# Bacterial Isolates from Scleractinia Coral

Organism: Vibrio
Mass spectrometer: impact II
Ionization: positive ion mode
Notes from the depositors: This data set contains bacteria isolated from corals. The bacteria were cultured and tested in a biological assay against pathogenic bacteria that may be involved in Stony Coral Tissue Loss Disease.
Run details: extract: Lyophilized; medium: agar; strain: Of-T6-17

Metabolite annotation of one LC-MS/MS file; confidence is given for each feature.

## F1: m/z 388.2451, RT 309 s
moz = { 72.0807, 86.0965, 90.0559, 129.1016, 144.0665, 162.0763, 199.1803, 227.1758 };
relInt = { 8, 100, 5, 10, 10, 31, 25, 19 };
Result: Likely formula C18H33N3O6 ([M+H]+, ion C18H34N3O6+). Confidence 0.99.
Annotated peaks: 227.1758: C12H23N2O2+ (C6H11NO4 lost); 199.1803: C11H23N2O+ (C7H11NO5 lost); 162.0763: C6H12NO4+; 129.1016: C6H13N2O+; 90.0559: C3H8NO2+; 86.0965: C5H12N+; 72.0807: C4H10N+

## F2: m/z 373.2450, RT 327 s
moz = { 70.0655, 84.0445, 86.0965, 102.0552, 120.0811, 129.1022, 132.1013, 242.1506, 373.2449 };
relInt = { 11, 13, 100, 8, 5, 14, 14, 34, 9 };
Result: Likely formula C17H32N4O5 ([M+H]+, ion C17H33N4O5+). Confidence 0.98.
Annotated peaks: 373.2449: C17H33N4O5+ precursor; 242.1506: C11H20N3O3+ (C6H13NO2 lost); 132.1013: C6H14NO2+; 129.1022: C6H13N2O+; 120.0811: C8H10N+; 102.0552: C4H8NO2+; 86.0965: C5H12N+; 84.0445: C4H6NO+; 70.0655: C4H8N+

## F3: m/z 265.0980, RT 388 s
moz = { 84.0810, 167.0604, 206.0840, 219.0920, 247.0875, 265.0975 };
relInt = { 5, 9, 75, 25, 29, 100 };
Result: Likely formula C16H12N2O2 ([M+H]+, ion C16H13N2O2+). Confidence 0.99.
Annotated peaks: 265.0975: C16H13N2O2+ precursor; 247.0875: C16H11N2O+ (H2O lost); 219.0920: C15H11N2+ (CH2O2 lost); 206.0840: C14H10N2+•; 167.0604: C11H7N2+ (C5H6O2 lost)
Possible structures for C16H12N2O2 [M+H]+ (probability): 45% Perlolyrine, OCc1ccc(-c2nccc3c2[nH]c2ccccc23)o1; 20% [2-(9H-pyrido[3,4-b]indol-1-yl)furan-3-yl]methanol, OCc1ccoc1-c1nccc2c1[nH]c1ccccc12; 5% OCc1ccc(-c2nccc3[nH]c4ccccc4c23)o1; 30% other

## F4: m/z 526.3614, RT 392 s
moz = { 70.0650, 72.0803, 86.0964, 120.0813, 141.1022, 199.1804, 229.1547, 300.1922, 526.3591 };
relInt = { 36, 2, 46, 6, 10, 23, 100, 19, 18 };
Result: Likely formula C26H47N5O6 ([M+H]+, ion C26H48N5O6+). Confidence 0.98.
Annotated peaks: 526.3591: C26H48N5O6+ precursor; 300.1922: C14H26N3O4+; 229.1547: C11H21N2O3+; 199.1804: C11H23N2O+; 141.1022: C7H13N2O+; 120.0813: C8H10N+; 86.0964: C5H12N+; 70.0650: C4H8N+

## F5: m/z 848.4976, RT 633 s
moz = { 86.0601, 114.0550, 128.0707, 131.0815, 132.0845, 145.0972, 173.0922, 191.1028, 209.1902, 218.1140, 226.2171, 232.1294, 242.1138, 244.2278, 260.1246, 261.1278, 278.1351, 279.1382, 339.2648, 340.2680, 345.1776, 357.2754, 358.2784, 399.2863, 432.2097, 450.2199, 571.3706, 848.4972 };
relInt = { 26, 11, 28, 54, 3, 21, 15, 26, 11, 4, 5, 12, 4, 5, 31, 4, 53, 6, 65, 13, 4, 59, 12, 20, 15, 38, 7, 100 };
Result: Likely formula C38H69N7O14 ([M+H]+, ion C38H70N7O14+). Confidence 0.90.
Annotated peaks: 848.4972: C38H70N7O14+ precursor; 432.2097: C17H30N5O8+; 345.1776: C14H25N4O6+; 339.2648: C19H35N2O3+; 244.2278: C14H30NO2+; 226.2171: C14H28NO+; 209.1902: C14H25O+; 191.1028: C7H15N2O4+; 173.0922: C7H13N2O3+; 145.0972: C6H13N2O2+; 131.0815: C5H11N2O2+; 128.0707: C6H10NO2+; 114.0550: C5H8NO2+; 86.0601: C4H8NO+
Possible structures for C38H69N7O14 [M+H]+ (probability): 20% CCCCCCCCCCCC(O)CC(=O)NC(CCCN(O)C(C)=O)C(=O)NC(CCCN(O)C(C)=O)C(=O)NC(CO)C(=O)NC(CCCN(O)C(C)=O)C(=O)O (in silico); 80% other

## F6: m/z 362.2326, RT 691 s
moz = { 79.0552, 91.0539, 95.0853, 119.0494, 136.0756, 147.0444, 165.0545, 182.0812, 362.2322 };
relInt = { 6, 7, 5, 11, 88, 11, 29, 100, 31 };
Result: Likely formula C21H31NO4 ([M+H]+, ion C21H32NO4+). Confidence 0.95.
Annotated peaks: 362.2322: C21H32NO4+ precursor; 182.0812: C9H12NO3+ (C12H20O lost); 165.0545: C9H9O3+ (C12H23NO lost); 147.0444: C9H7O2+; 136.0756: C8H10NO+; 119.0494: C8H7O+; 95.0853: C7H11+; 91.0539: C7H7+

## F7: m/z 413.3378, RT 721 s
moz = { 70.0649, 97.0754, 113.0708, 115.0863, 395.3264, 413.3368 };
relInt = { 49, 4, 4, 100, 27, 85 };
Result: Likely formula C23H44N2O4 ([M+H]+, ion C23H45N2O4+). Confidence 0.95.
Annotated peaks: 413.3368: C23H45N2O4+ precursor; 395.3264: C23H43N2O3+ (H2O lost); 115.0863: C5H11N2O+; 113.0708: C5H9N2O+; 70.0649: C4H8N+

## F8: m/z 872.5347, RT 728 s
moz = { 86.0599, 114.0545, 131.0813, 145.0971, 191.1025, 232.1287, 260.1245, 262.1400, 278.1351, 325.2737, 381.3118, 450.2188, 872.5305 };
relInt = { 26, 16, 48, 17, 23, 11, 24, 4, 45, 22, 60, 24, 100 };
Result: Ion formula C41H74N7O13+; adduct and structure open. Confidence 0.92.
Annotated peaks: 872.5305: C41H74N7O13+ precursor; 381.3118: C22H41N2O3+; 325.2737: C20H37O3+; 232.1287: C9H18N3O4+; 191.1025: C7H15N2O4+; 145.0971: C6H13N2O2+; 131.0813: C5H11N2O2+; 114.0545: C5H8NO2+; 86.0599: C4H8NO+

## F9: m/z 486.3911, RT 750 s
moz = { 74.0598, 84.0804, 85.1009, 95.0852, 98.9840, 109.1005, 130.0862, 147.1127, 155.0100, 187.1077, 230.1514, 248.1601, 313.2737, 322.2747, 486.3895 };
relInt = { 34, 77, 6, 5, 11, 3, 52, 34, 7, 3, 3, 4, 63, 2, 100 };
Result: Likely formula C26H51N3O5 ([M+H]+, ion C26H52N3O5+). Confidence 0.99.
Annotated peaks: 486.3895: C26H52N3O5+ precursor; 313.2737: C19H37O3+ (C7H15N3O2 lost); 248.1601: C10H22N3O4+; 147.1127: C6H15N2O2+; 130.0862: C6H12NO2+; 109.1005: C8H13+; 95.0852: C7H11+; 85.1009: C6H13+; 84.0804: C5H10N+; 74.0598: C3H8NO+
Possible structures for C26H51N3O5 [M+H]+ (probability): 17% CCCCCCCCCCCCCCCC(=O)NC(CCCCN)C(=O)NC(C(=O)O)C(C)O; 7% CCCCCCCCCCCCCCCC(=O)NC(C(=O)NC(CCCCN)C(=O)O)C(C)O (in silico); 5% CCCCCCCCCCCCCCCC(=O)OC(C)C(N)C(=O)NC(CCCCN)C(=O)O (in silico); 71% other

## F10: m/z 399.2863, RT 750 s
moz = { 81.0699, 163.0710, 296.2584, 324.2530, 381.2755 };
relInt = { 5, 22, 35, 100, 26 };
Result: Likely formula C21H38N2O5 ([M+H]+, ion C21H39N2O5+). Confidence 0.98.
Annotated peaks: 381.2755: C21H37N2O4+ (H2O lost); 324.2530: C19H34NO3+ (C2H5NO2 lost); 296.2584: C18H34NO2+ (C3H5NO3 lost); 163.0710: C5H11N2O4+; 81.0699: C6H9+

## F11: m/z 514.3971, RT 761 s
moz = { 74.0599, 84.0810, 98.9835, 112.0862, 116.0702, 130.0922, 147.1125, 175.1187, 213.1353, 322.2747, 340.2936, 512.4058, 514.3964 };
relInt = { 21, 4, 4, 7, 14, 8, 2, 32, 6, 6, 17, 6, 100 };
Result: Likely formula C26H51N5O5 ([M+H]+, ion C26H52N5O5+). Confidence 0.96.
Annotated peaks: 514.3964: C26H52N5O5+ precursor; 322.2747: C20H36NO2+ (C6H16N4O3 lost); 213.1353: C9H17N4O2+; 175.1187: C6H15N4O2+; 147.1125: C6H15N2O2+; 116.0702: C5H10NO2+; 112.0862: C5H10N3+; 84.0810: C5H10N+; 74.0599: C3H8NO+
Possible structures for C26H51N5O5 [M+H]+ (probability): 11% CCCCCCCCCCCCCCCC(=O)NC(CCCNC(=N)N)C(=O)NC(C(=O)O)C(C)O (in silico); 8% CCCCCCCCCCCCCCCC(=O)NC(C(=O)NC(CCCNC(=N)N)C(=O)O)C(C)O (in silico); 81% other

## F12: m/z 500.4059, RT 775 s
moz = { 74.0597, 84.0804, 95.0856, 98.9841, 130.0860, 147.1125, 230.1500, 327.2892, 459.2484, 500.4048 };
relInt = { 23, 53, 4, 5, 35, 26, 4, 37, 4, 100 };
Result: Likely formula C27H53N3O5 ([M+H]+, ion C27H54N3O5+). Confidence 0.99.
Annotated peaks: 500.4048: C27H54N3O5+ precursor; 327.2892: C20H39O3+ (C7H15N3O2 lost); 230.1500: C10H20N3O3+; 147.1125: C6H15N2O2+; 130.0860: C6H12NO2+; 95.0856: C7H11+; 84.0804: C5H10N+; 74.0597: C3H8NO+
Possible structures for C27H53N3O5 [M+H]+ (probability): 11% CCCCCCCCCCCCCCCCC(=O)NC(C(=O)NC(CCCCN)C(=O)O)C(C)O (in silico); 3% CCCCCCCCCCCCCCCCC(=O)NC(CCCCN)C(=O)NC(C(=O)O)C(C)O (in silico); 86% other
